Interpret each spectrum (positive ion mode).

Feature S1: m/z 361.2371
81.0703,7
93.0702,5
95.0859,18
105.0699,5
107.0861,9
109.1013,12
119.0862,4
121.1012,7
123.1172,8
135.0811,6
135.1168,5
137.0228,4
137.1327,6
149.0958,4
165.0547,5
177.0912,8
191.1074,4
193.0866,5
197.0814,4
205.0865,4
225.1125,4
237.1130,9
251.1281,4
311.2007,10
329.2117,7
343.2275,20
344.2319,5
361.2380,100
The ion is C22H33O4+. Eluted at 12.0 min.
Annotated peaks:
- 81.0703 C6H9+
- 93.0702 C7H9+
- 95.0859 C7H11+
- 105.0699 C8H9+
- 107.0861 C8H11+
- 109.1013 C8H13+
- 119.0862 C9H11+
- 121.1012 C9H13+
- 123.1172 C9H15+
- 135.0811 C9H11O+
- 135.1168 C10H15+
- 137.0228 C7H5O3+
- 137.1327 C10H17+
- 149.0958 C10H13O+
- 165.0547 C9H9O3+
- 177.0912 C11H13O2+
- 191.1074 C12H15O2+
- 193.0866 C11H13O3+
- 197.0814 C10H13O4+
- 205.0865 C12H13O3+
- 225.1125 C12H17O4+
- 237.1130 C13H17O4+
- 251.1281 C14H19O4+
- 311.2007 C21H27O2+ (loss of CH6O2)
- 329.2117 C21H29O3+ (loss of CH4O)
- 343.2275 C22H31O3+ (loss of H2O)
- 361.2380 precursor

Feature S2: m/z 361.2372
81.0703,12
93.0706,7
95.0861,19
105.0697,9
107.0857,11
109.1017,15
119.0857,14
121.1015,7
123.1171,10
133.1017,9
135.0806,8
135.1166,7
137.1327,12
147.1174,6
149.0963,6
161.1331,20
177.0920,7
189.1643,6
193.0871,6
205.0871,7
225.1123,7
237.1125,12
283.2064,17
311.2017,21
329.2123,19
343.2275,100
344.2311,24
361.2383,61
The ion is C22H33O4+. Eluted at 11.4 min.
Annotated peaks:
- 81.0703 C6H9+
- 93.0706 C7H9+
- 95.0861 C7H11+
- 105.0697 C8H9+
- 107.0857 C8H11+
- 109.1017 C8H13+
- 119.0857 C9H11+
- 121.1015 C9H13+
- 123.1171 C9H15+
- 133.1017 C10H13+
- 135.0806 C9H11O+
- 135.1166 C10H15+
- 137.1327 C10H17+
- 147.1174 C11H15+
- 149.0963 C10H13O+
- 161.1331 C12H17+
- 177.0920 C11H13O2+
- 189.1643 C14H21+
- 193.0871 C11H13O3+
- 205.0871 C12H13O3+
- 225.1123 C12H17O4+
- 237.1125 C13H17O4+
- 283.2064 C20H27O+ (loss of C2H6O3)
- 311.2017 C21H27O2+ (loss of CH6O2)
- 329.2123 C21H29O3+ (loss of CH4O)
- 343.2275 C22H31O3+ (loss of H2O)
- 361.2383 precursor

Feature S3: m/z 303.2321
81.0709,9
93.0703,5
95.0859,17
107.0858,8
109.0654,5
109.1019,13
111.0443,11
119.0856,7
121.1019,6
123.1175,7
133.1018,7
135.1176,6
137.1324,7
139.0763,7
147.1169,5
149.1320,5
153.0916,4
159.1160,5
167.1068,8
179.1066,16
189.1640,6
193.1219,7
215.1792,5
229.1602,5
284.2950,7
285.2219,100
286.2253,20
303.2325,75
The ion is C20H31O2+. Eluted at 10.7 min.
Annotated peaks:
- 81.0709 C6H9+
- 93.0703 C7H9+
- 95.0859 C7H11+
- 107.0858 C8H11+
- 109.0654 C7H9O+
- 109.1019 C8H13+
- 111.0443 C6H7O2+
- 119.0856 C9H11+
- 121.1019 C9H13+
- 123.1175 C9H15+
- 133.1018 C10H13+
- 135.1176 C10H15+
- 137.1324 C10H17+
- 139.0763 C8H11O2+
- 147.1169 C11H15+
- 149.1320 C11H17+
- 153.0916 C9H13O2+
- 159.1160 C12H15+
- 167.1068 C10H15O2+
- 179.1066 C11H15O2+
- 189.1640 C14H21+
- 193.1219 C12H17O2+
- 215.1792 C16H23+ (loss of C4H8O2)
- 229.1602 C16H21O+ (loss of C4H10O)
- 285.2219 C20H29O+ (loss of H2O)
- 303.2325 precursor

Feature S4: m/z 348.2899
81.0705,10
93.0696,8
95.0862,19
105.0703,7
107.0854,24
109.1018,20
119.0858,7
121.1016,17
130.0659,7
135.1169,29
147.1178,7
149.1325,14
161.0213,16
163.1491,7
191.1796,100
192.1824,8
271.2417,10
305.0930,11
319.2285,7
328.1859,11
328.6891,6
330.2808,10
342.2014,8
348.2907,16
The ion is C22H38NO2+. Eluted at 11.3 min.
Annotated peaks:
- 81.0705 C6H9+
- 93.0696 C7H9+
- 95.0862 C7H11+
- 105.0703 C8H9+
- 107.0854 C8H11+
- 109.1018 C8H13+
- 119.0858 C9H11+
- 121.1016 C9H13+
- 130.0659 C9H8N+
- 135.1169 C10H15+
- 147.1178 C11H15+
- 149.1325 C11H17+
- 163.1491 C12H19+
- 271.2417 C20H31+ (loss of C2H7NO2)
- 330.2808 C22H36NO+ (loss of H2O)
- 348.2907 precursor

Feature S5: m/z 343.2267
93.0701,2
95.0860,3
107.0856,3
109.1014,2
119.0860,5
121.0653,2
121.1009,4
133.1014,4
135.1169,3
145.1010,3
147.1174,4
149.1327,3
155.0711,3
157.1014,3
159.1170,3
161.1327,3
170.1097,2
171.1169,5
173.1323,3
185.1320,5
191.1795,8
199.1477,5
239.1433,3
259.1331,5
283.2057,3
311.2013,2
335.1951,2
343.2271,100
The ion is C22H31O3+. Eluted at 12.2 min.
Possible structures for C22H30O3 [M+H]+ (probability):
- 9,10-Deoxytridachione, CCC=C(C)C1C(C)=CC(C)=CC1(C)c1oc(OC)c(C)c(=O)c1C, p=0.24
- CCC1C2(C)C=C(C)C=C(C)C2C1(C)c1oc(OC)c(C)c(=O)c1C, p=0.05
- CCC=C(C)C=C(C)C=C(C)C=C(C)c1oc(OC)c(C)c(=O)c1C, p=0.04
- not listed, p=0.67
Annotated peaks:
- 93.0701 C7H9+
- 95.0860 C7H11+
- 107.0856 C8H11+
- 109.1014 C8H13+
- 119.0860 C9H11+
- 121.0653 C8H9O+
- 121.1009 C9H13+
- 133.1014 C10H13+
- 135.1169 C10H15+
- 145.1010 C11H13+
- 147.1174 C11H15+
- 149.1327 C11H17+
- 155.0711 C8H11O3+
- 157.1014 C12H13+
- 159.1170 C12H15+
- 161.1327 C12H17+
- 170.1097 C13H14+•
- 171.1169 C13H15+
- 173.1323 C13H17+
- 185.1320 C14H17+
- 199.1477 C15H19+
- 239.1433 C17H19O+
- 259.1331 C16H19O3+ (loss of C6H12)
- 283.2057 C20H27O+ (loss of C2H4O2)
- 311.2013 C21H27O2+ (loss of CH4O)
- 343.2271 precursor

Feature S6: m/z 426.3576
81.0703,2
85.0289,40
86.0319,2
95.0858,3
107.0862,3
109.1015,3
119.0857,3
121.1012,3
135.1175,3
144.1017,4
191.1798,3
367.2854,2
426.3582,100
Lipid: CAR 18:1 (C25H47NO4, [M+H]+). Eluted at 12.2 min.
Annotated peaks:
- 81.0703 C6H9+
- 85.0289 C4H5O2+
- 95.0858 C7H11+
- 107.0862 C8H11+
- 109.1015 C8H13+
- 119.0857 C9H11+
- 121.1012 C9H13+
- 135.1175 C10H15+
- 144.1017 C7H14NO2+
- 367.2854 C22H39O4+ (loss of C3H9N)
- 426.3582 precursor

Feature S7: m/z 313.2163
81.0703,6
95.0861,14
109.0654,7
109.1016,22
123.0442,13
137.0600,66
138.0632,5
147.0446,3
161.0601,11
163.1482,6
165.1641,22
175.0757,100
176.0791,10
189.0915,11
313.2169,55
The ion is C21H29O2+. Eluted at 10.5 min.
Annotated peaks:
- 81.0703 C6H9+
- 95.0861 C7H11+
- 109.0654 C7H9O+
- 109.1016 C8H13+
- 123.0442 C7H7O2+
- 137.0600 C8H9O2+
- 161.0601 C10H9O2+
- 163.1482 C12H19+
- 165.1641 C12H21+
- 175.0757 C11H11O2+
- 189.0915 C12H13O2+
- 313.2169 precursor

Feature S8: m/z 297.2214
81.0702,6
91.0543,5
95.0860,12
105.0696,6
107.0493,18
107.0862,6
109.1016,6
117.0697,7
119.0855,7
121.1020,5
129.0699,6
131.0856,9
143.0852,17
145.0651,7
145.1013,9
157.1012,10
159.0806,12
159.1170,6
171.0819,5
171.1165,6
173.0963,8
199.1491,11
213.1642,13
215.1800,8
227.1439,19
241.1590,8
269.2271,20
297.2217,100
The ion is C21H29O+. Eluted at 12.2 min.
Annotated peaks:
- 81.0702 C6H9+
- 91.0543 C7H7+
- 95.0860 C7H11+
- 105.0696 C8H9+
- 107.0493 C7H7O+
- 107.0862 C8H11+
- 109.1016 C8H13+
- 117.0697 C9H9+
- 119.0855 C9H11+
- 121.1020 C9H13+
- 129.0699 C10H9+
- 131.0856 C10H11+
- 143.0852 C11H11+
- 145.0651 C10H9O+
- 145.1013 C11H13+
- 157.1012 C12H13+
- 159.0806 C11H11O+
- 159.1170 C12H15+
- 171.1165 C13H15+
- 173.0963 C12H13O+
- 199.1491 C15H19+ (loss of C6H10O)
- 213.1642 C16H21+ (loss of C5H8O)
- 215.1800 C16H23+ (loss of C5H6O)
- 227.1439 C16H19O+ (loss of C5H10)
- 241.1590 C17H21O+ (loss of C4H8)
- 269.2271 C20H29+ (loss of CO)
- 297.2217 precursor

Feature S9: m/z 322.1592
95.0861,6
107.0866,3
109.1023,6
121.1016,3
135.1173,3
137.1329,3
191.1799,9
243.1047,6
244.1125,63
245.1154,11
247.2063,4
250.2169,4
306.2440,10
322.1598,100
C24H20N+; most likely C24H19N as [M+H]+. No structure assigned. Eluted at 10.5 min.
Possible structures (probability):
- 2-tritylpyridine, c1ccc(C(c2ccccc2)(c2ccccc2)c2ccccn2)cc1 as [M+H]+, p=0.18
- tetraphenylazanium, c1ccc([N+](c2ccccc2)(c2ccccc2)c2ccccc2)cc1 as [M]+, p=0.03
- not listed, p=0.79
Annotated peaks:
- 95.0861 C7H11+
- 107.0866 C8H11+
- 244.1125 C18H14N+ (loss of C6H6)
- 322.1598 precursor

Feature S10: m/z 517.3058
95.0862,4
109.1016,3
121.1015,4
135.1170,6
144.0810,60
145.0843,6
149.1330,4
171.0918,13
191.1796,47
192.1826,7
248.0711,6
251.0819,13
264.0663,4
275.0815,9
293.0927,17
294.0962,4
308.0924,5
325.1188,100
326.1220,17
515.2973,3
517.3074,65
C32H41N2O4+; most likely C32H40N2O4 as [M+H]+. No structure assigned. Eluted at 11.9 min.
Annotated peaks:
- 121.1015 C9H13+
- 135.1170 C10H15+
- 144.0810 C10H10N+
- 149.1330 C11H17+
- 171.0918 C11H11N2+
- 248.0711 C16H10NO2+
- 251.0819 C15H11N2O2+
- 264.0663 C16H10NO3+
- 275.0815 C17H11N2O2+
- 293.0927 C17H13N2O3+
- 308.0924 C18H14NO4+
- 325.1188 C18H17N2O4+
- 517.3074 precursor

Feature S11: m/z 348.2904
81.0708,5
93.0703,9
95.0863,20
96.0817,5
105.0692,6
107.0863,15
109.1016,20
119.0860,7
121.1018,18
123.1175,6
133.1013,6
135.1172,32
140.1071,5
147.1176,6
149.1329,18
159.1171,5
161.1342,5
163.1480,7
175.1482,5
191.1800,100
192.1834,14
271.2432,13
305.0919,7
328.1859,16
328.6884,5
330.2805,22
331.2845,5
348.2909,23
The ion is C22H38NO2+. Eluted at 10.7 min.
Annotated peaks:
- 81.0708 C6H9+
- 93.0703 C7H9+
- 95.0863 C7H11+
- 96.0817 C6H10N+
- 105.0692 C8H9+
- 107.0863 C8H11+
- 109.1016 C8H13+
- 119.0860 C9H11+
- 121.1018 C9H13+
- 123.1175 C9H15+
- 133.1013 C10H13+
- 135.1172 C10H15+
- 140.1071 C8H14NO+
- 147.1176 C11H15+
- 149.1329 C11H17+
- 159.1171 C12H15+
- 163.1480 C12H19+
- 175.1482 C13H19+
- 271.2432 C20H31+ (loss of C2H7NO2)
- 330.2805 C22H36NO+ (loss of H2O)
- 348.2909 precursor

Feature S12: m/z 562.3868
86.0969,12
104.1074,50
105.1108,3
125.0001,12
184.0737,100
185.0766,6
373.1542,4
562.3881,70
[M+H]+ of LPC 21:2, C29H56NO7P (rule-based lipid annotation). Eluted at 11.9 min.
Annotated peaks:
- 86.0969 C5H12N+
- 104.1074 C5H14NO+
- 125.0001 C2H6O4P+
- 184.0737 C5H15NO4P+
- 562.3881 precursor

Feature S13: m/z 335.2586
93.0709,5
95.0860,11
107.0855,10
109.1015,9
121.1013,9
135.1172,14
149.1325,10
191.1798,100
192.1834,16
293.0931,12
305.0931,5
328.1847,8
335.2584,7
The ion is C21H35O3+. Eluted at 10.8 min.
Annotated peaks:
- 93.0709 C7H9+
- 95.0860 C7H11+
- 107.0855 C8H11+
- 109.1015 C8H13+
- 121.1013 C9H13+
- 135.1172 C10H15+
- 149.1325 C11H17+
- 335.2584 precursor

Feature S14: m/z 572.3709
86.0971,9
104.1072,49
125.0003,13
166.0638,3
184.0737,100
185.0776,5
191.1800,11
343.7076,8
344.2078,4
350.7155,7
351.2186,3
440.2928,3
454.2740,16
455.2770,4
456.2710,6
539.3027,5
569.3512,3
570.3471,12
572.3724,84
LPC 22:4, C30H54NO7P, [M+H]+; lysophosphatidylcholine by its class-specific fragments. Eluted at 11.0 min.
Annotated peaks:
- 86.0971 C5H12N+
- 104.1072 C5H14NO+
- 125.0003 C2H6O4P+
- 184.0737 C5H15NO4P+
- 454.2740 C24H41NO5P+
- 572.3724 precursor

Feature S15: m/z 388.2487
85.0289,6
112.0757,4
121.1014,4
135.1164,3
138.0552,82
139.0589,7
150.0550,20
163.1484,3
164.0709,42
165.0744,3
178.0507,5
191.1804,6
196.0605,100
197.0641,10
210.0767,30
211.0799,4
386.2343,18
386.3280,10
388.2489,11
The ion is C23H34NO4+. May be an in-source fragment. Eluted at 10.8 min.
Annotated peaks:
- 85.0289 C4H5O2+
- 112.0757 C6H10NO+
- 121.1014 C9H13+
- 138.0552 C7H8NO2+
- 150.0550 C8H8NO2+
- 164.0709 C9H10NO2+
- 178.0507 C9H8NO3+
- 196.0605 C9H10NO4+
- 210.0767 C10H12NO4+
- 388.2489 precursor

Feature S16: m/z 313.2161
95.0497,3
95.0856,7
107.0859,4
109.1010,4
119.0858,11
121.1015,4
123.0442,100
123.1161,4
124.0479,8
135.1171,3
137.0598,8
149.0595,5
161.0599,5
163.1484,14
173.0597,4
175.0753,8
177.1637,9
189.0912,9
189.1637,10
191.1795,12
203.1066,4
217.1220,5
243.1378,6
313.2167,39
Precursor ion composition C21H29O2+; no structure assigned. Eluted at 12.3 min.
Annotated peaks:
- 95.0856 C7H11+
- 109.1010 C8H13+
- 119.0858 C9H11+
- 121.1015 C9H13+
- 123.0442 C7H7O2+
- 137.0598 C8H9O2+
- 149.0595 C9H9O2+
- 161.0599 C10H9O2+
- 163.1484 C12H19+
- 173.0597 C11H9O2+
- 175.0753 C11H11O2+
- 177.1637 C13H21+
- 189.0912 C12H13O2+
- 189.1637 C14H21+
- 203.1066 C13H15O2+
- 217.1220 C14H17O2+ (loss of C7H12)
- 243.1378 C16H19O2+ (loss of C5H10)
- 313.2167 precursor

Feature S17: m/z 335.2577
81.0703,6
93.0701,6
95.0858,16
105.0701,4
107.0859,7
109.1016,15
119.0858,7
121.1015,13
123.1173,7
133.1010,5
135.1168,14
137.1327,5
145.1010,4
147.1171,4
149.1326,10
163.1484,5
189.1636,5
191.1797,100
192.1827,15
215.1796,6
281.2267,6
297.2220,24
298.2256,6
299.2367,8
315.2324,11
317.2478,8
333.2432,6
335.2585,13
The ion is C21H35O3+. Eluted at 12.3 min.
Annotated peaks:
- 81.0703 C6H9+
- 93.0701 C7H9+
- 95.0858 C7H11+
- 105.0701 C8H9+
- 107.0859 C8H11+
- 109.1016 C8H13+
- 119.0858 C9H11+
- 121.1015 C9H13+
- 123.1173 C9H15+
- 133.1010 C10H13+
- 135.1168 C10H15+
- 137.1327 C10H17+
- 145.1010 C11H13+
- 147.1171 C11H15+
- 149.1326 C11H17+
- 163.1484 C12H19+
- 189.1636 C14H21+
- 215.1796 C16H23+
- 281.2267 C21H29+ (loss of 3 H2O)
- 299.2367 C21H31O+ (loss of 2 H2O)
- 317.2478 C21H33O2+ (loss of H2O)
- 335.2585 precursor

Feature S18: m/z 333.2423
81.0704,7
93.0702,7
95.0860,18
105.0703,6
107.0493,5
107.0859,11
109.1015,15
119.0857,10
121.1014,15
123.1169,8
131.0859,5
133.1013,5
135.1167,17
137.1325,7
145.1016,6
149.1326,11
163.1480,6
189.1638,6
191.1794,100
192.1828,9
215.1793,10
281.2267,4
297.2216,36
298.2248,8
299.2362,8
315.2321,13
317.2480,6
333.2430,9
The ion is C21H33O3+. Eluted at 12.2 min.
Annotated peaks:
- 81.0704 C6H9+
- 93.0702 C7H9+
- 95.0860 C7H11+
- 105.0703 C8H9+
- 107.0493 C7H7O+
- 107.0859 C8H11+
- 109.1015 C8H13+
- 119.0857 C9H11+
- 121.1014 C9H13+
- 123.1169 C9H15+
- 131.0859 C10H11+
- 133.1013 C10H13+
- 135.1167 C10H15+
- 137.1325 C10H17+
- 145.1016 C11H13+
- 149.1326 C11H17+
- 163.1480 C12H19+
- 189.1638 C14H21+
- 215.1793 C16H23+
- 297.2216 C21H29O+ (loss of 2 H2O)
- 315.2321 C21H31O2+ (loss of H2O)
- 333.2430 precursor

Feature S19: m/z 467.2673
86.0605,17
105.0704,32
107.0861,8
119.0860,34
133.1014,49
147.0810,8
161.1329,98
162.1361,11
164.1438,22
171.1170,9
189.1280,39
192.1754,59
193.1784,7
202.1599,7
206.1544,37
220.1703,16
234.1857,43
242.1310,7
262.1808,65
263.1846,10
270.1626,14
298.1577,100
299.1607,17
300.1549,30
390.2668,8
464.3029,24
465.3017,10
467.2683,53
C25H40ClN2O4+; most likely C25H39ClN2O4 as [M+H]+. No structure assigned. Eluted at 10.7 min.
Possible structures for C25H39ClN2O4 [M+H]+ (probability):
- Smenamide D, COC1=CC(=O)N(C(=O)C(C)=CC(C)CCC(=CCl)CCCN(C)C(C)=O)C1CC(C)C, p=0.28
- not listed, p=0.72
Annotated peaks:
- 86.0605 C4H8NO+
- 105.0704 C8H9+
- 107.0861 C8H11+
- 119.0860 C9H11+
- 133.1014 C10H13+
- 147.0810 C10H11O+
- 161.1329 C12H17+
- 164.1438 C11H18N+
- 171.1170 C13H15+
- 189.1280 C13H17O+
- 192.1754 C13H22N+
- 202.1599 C14H20N+
- 206.1544 C13H20NO+
- 220.1703 C14H22NO+
- 234.1857 C15H24NO+
- 242.1310 C13H21ClNO+
- 262.1808 C16H24NO2+
- 270.1626 C15H25ClNO+
- 298.1577 C16H25ClNO2+
- 467.2683 precursor

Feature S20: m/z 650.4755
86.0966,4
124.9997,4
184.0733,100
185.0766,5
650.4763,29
[M+H]+ of PC 26:0, C34H68NO8P (rule-based lipid annotation). Eluted at 12.7 min.
Annotated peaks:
- 184.0733 C5H15NO4P+
- 650.4763 precursor

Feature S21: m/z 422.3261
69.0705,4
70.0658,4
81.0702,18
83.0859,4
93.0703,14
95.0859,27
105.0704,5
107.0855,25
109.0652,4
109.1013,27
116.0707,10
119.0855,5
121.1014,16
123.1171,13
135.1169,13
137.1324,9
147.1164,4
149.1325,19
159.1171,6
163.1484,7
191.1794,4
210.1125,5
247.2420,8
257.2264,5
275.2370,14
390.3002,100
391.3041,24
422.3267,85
The ion is C25H44NO4+. Eluted at 12.7 min.
Annotated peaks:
- 69.0705 C5H9+
- 81.0702 C6H9+
- 83.0859 C6H11+
- 93.0703 C7H9+
- 95.0859 C7H11+
- 105.0704 C8H9+
- 107.0855 C8H11+
- 109.0652 C7H9O+
- 109.1013 C8H13+
- 116.0707 C5H10NO2+
- 119.0855 C9H11+
- 121.1014 C9H13+
- 123.1171 C9H15+
- 135.1169 C10H15+
- 137.1324 C10H17+
- 149.1325 C11H17+
- 159.1171 C12H15+
- 163.1484 C12H19+
- 210.1125 C11H16NO3+
- 247.2420 C18H31+
- 257.2264 C19H29+
- 275.2370 C19H31O+
- 390.3002 C24H40NO3+ (loss of CH4O)
- 422.3267 precursor

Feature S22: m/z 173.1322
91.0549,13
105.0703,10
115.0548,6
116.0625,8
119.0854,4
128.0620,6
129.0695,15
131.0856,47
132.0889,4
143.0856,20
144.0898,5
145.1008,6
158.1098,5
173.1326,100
The ion is C13H17+. Eluted at 12.5 min.
Annotated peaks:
- 91.0549 C7H7+ (loss of C6H10)
- 105.0703 C8H9+ (loss of C5H8)
- 115.0548 C9H7+ (loss of C4H10)
- 116.0625 C9H8+•
- 119.0854 C9H11+ (loss of C4H6)
- 129.0695 C10H9+ (loss of C3H8)
- 131.0856 C10H11+ (loss of C3H6)
- 143.0856 C11H11+ (loss of C2H6)
- 145.1008 C11H13+ (loss of C2H4)
- 158.1098 C12H14+•
- 173.1326 precursor

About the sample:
Organism: Smenospongia (sponge)
Setting: Florida Keys
Extract: dichloromethane-methanol (1:1)
Method: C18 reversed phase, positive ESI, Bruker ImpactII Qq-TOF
Material: frozen sponge tissue
Data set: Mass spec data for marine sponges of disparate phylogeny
